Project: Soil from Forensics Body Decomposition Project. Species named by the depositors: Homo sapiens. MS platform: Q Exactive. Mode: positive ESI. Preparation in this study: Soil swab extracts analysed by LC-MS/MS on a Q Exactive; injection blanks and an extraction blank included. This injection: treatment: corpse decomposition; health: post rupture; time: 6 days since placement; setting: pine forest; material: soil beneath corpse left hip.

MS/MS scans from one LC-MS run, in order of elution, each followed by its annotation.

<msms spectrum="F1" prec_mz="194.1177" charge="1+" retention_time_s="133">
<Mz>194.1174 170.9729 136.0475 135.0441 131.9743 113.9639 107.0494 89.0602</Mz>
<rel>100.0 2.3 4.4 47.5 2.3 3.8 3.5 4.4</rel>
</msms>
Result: Composition C11H16NO2+; not identified further. Confidence 0.99.
Annotated peaks: 194.1174 precursor | 135.0441 C8H7O2+ (loss of C3H9N) | 107.0494 C7H7O+ (loss of C4H9NO)

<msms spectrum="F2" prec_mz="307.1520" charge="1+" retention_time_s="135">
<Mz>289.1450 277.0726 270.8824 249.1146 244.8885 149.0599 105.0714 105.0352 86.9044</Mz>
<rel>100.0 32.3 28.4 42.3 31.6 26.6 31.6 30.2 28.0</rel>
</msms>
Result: Unknown.

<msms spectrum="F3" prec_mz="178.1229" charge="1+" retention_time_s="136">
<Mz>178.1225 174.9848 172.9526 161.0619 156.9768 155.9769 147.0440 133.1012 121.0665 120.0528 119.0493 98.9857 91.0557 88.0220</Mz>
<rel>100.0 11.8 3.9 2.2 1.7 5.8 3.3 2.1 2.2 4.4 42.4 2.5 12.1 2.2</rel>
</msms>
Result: Composition C11H16NO+; not identified further. Confidence 1.00.
Annotated peaks: 178.1225 precursor | 133.1012 C10H13+ (loss of CH3NO) | 119.0493 C8H7O+ (loss of C3H9N)

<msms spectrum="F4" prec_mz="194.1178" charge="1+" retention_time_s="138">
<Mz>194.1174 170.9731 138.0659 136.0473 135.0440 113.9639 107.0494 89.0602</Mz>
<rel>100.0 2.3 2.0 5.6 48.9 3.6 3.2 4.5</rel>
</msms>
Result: Composition C11H16NO2+; not identified further. Confidence 0.99.
Annotated peaks: 194.1174 precursor | 135.0440 C8H7O2+ (loss of C3H9N) | 107.0494 C7H7O+ (loss of C4H9NO)

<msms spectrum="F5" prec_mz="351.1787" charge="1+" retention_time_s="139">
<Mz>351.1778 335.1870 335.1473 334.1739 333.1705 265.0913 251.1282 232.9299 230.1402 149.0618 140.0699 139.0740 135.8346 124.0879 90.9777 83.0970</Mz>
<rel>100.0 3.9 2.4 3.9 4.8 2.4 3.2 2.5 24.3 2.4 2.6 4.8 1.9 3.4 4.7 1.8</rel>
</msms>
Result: No confident match or formula.

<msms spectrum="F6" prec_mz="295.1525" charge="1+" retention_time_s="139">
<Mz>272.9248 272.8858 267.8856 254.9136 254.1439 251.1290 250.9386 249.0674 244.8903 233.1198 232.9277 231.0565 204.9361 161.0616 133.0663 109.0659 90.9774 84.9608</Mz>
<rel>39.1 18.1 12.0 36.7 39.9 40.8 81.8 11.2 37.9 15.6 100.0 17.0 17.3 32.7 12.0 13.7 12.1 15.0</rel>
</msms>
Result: No confident match or formula.

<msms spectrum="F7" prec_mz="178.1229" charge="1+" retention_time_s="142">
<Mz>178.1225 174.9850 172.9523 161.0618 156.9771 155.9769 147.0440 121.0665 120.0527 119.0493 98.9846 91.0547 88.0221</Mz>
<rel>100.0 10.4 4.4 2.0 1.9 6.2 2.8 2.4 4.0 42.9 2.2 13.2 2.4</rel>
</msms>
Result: Composition C11H16NO+; not identified further. Confidence 1.00.
Annotated peaks: 178.1225 precursor | 119.0493 C8H7O+ (loss of C3H9N) | 91.0547 C7H7+ (loss of C4H9NO)

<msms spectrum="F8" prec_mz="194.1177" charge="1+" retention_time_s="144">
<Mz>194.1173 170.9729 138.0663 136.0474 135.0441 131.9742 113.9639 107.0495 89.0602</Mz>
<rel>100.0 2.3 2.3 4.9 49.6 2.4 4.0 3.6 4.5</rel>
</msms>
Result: Composition C11H16NO2+; not identified further. Confidence 0.99.
Annotated peaks: 194.1173 precursor | 135.0441 C8H7O2+ (loss of C3H9N) | 107.0495 C7H7O+ (loss of C4H9NO)

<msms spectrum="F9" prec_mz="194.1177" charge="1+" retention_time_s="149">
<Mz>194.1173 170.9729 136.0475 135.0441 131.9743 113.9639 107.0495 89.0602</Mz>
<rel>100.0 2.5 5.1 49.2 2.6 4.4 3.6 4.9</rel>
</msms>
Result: Composition C11H16NO2+; not identified further. Confidence 0.99.
Annotated peaks: 194.1173 precursor | 135.0441 C8H7O2+ (loss of C3H9N) | 107.0495 C7H7O+ (loss of C4H9NO)

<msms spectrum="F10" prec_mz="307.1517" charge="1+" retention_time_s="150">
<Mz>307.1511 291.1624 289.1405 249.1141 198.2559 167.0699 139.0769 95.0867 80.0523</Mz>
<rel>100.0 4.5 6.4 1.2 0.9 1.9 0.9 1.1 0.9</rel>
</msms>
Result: Composition C15H24NaO5+; not identified further. Confidence 0.92.
Annotated peaks: 307.1511 precursor | 289.1405 C15H22NaO4+ (loss of H2O) | 167.0699 C9H11O3+ (loss of C6H13NaO2) | 95.0867 C7H11+

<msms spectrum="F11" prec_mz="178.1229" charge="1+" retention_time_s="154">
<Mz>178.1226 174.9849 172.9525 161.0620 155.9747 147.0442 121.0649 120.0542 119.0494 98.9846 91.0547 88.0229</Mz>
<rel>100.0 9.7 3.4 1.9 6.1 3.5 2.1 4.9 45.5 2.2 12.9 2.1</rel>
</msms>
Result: Composition C11H16NO+; not identified further. Confidence 1.00.
Annotated peaks: 178.1226 precursor | 121.0649 C8H9O+ (loss of C3H7N) | 119.0494 C8H7O+ (loss of C3H9N) | 91.0547 C7H7+ (loss of C4H9NO)

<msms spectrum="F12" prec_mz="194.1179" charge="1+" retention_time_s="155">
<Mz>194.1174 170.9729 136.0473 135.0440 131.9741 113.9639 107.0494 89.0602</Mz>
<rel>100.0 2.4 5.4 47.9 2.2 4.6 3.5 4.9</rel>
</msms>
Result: Composition C11H16NO2+; not identified further. Confidence 0.99.
Annotated peaks: 194.1174 precursor | 135.0440 C8H7O2+ (loss of C3H9N) | 107.0494 C7H7O+ (loss of C4H9NO)

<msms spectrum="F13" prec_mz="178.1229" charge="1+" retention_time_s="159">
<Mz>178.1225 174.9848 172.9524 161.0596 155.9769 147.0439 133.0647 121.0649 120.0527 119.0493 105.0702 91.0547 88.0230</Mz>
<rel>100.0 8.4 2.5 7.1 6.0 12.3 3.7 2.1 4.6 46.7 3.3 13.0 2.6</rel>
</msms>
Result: Composition C11H16NO+; not identified further. Confidence 1.00.
Annotated peaks: 178.1225 precursor | 133.0647 C9H9O+ (loss of C2H7N) | 121.0649 C8H9O+ (loss of C3H7N) | 119.0493 C8H7O+ (loss of C3H9N) | 105.0702 C8H9+ (loss of C3H7NO) | 91.0547 C7H7+ (loss of C4H9NO)

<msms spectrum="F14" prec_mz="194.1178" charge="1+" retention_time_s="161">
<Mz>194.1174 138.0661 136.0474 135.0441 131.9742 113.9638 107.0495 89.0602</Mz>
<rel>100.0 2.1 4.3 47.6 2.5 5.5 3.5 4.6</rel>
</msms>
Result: Composition C11H16NO2+; not identified further. Confidence 0.99.
Annotated peaks: 194.1174 precursor | 135.0441 C8H7O2+ (loss of C3H9N) | 107.0495 C7H7O+ (loss of C4H9NO)

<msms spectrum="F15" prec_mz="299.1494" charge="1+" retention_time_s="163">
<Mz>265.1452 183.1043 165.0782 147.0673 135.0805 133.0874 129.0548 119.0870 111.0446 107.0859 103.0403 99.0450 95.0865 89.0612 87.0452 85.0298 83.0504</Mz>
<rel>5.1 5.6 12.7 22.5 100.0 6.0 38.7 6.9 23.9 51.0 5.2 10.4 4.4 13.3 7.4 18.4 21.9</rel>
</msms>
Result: Likely formula C15H22O6 ([M+H]+, ion C15H23O6+). Confidence 0.97.
Annotated peaks: 135.0805 C9H11O+ (loss of C6H12O5) | 129.0548 C6H9O3+ (loss of C9H14O3) | 111.0446 C6H7O2+ (loss of C9H16O4) | 107.0859 C8H11+ (loss of C7H12O6) | 99.0450 C5H7O2+ | 95.0865 C7H11+ | 87.0452 C4H7O2+
Ranked candidates for C15H22O6 [M+H]+: Cc1ccc(C2OCC(O)C(C(O)C(O)CO)O2)cc1C: 17% | Cc1ccc(C2OC(CO)C(O)C(C(O)CO)O2)cc1C: 8% | Cc1ccc(C2OCC(O)C(C(O)C(O)CO)O2)c(C)c1: 6% | none of these: 69%

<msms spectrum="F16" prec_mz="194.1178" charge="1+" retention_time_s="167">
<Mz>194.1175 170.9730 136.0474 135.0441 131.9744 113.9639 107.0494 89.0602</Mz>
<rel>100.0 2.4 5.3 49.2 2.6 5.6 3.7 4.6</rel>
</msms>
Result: Composition C11H16NO2+; not identified further. Confidence 0.99.
Annotated peaks: 194.1175 precursor | 135.0441 C8H7O2+ (loss of C3H9N) | 107.0494 C7H7O+ (loss of C4H9NO)

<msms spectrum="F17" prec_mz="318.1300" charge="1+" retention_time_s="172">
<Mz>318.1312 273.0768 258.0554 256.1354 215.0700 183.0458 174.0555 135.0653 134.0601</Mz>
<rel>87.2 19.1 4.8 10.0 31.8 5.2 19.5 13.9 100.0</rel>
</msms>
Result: Not annotated.

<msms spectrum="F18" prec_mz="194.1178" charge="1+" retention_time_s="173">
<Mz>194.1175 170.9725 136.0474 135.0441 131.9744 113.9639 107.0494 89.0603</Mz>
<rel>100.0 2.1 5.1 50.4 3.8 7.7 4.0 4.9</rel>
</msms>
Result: Composition C11H16NO2+; not identified further. Confidence 0.99.
Annotated peaks: 194.1175 precursor | 135.0441 C8H7O2+ (loss of C3H9N) | 107.0494 C7H7O+ (loss of C4H9NO)

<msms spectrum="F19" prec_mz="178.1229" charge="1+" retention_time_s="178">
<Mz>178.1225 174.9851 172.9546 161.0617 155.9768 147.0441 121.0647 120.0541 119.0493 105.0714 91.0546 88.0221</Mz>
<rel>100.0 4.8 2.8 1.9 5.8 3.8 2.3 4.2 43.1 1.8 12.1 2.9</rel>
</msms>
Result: Composition C11H16NO+; not identified further. Confidence 1.00.
Annotated peaks: 178.1225 precursor | 121.0647 C8H9O+ (loss of C3H7N) | 119.0493 C8H7O+ (loss of C3H9N) | 91.0546 C7H7+ (loss of C4H9NO)

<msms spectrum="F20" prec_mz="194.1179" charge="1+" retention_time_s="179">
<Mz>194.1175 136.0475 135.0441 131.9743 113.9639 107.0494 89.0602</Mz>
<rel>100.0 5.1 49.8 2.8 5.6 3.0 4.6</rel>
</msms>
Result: Composition C11H16NO2+; not identified further. Confidence 0.99.
Annotated peaks: 194.1175 precursor | 135.0441 C8H7O2+ (loss of C3H9N) | 107.0494 C7H7O+ (loss of C4H9NO)
